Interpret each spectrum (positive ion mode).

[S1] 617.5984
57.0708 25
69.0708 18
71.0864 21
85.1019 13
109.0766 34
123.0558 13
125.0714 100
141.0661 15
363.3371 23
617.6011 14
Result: Ion C40H77N2O2+; neutral C40H76N2O2, RDBE 4; structure open. Elutes at 21.7 min.
Peaks:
- 617.6011: precursor
- 363.3371: C23H43N2O+
- 141.0661: C6H9N2O2+
- 125.0714: C6H9N2O+
- 123.0558: C6H7N2O+
- 109.0766: C6H9N2+
- 85.1019: C6H13+
- 71.0864: C5H11+
- 69.0708: C5H9+
- 57.0708: C4H9+

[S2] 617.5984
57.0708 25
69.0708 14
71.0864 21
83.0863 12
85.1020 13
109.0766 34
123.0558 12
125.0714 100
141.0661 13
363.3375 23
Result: Ion C40H77N2O2+; neutral C40H76N2O2, RDBE 4; structure open. Elutes at 21.7 min.
Peaks:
- 363.3375: C23H43N2O+
- 141.0661: C6H9N2O2+
- 125.0714: C6H9N2O+
- 123.0558: C6H7N2O+
- 109.0766: C6H9N2+
- 85.1020: C6H13+
- 83.0863: C6H11+
- 71.0864: C5H11+
- 69.0708: C5H9+
- 57.0708: C4H9+

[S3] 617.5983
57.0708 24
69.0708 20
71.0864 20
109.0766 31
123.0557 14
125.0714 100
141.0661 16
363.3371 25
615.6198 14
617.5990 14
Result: Ion C40H77N2O2+; neutral C40H76N2O2, RDBE 4; structure open. Elutes at 21.7 min.
Peaks:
- 617.5990: precursor
- 363.3371: C23H43N2O+
- 141.0661: C6H9N2O2+
- 125.0714: C6H9N2O+
- 123.0557: C6H7N2O+
- 109.0766: C6H9N2+
- 71.0864: C5H11+
- 69.0708: C5H9+
- 57.0708: C4H9+

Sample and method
Species: Theonella swinhoei
Mass spectrometer: Q Exactive
Preparation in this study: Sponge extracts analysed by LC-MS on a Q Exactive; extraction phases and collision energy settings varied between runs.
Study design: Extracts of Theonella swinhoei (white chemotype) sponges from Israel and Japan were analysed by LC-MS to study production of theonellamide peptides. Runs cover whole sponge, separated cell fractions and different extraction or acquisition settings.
Extract: 1-phase extraction
Title: Theonella swinhoei (white chemotype)
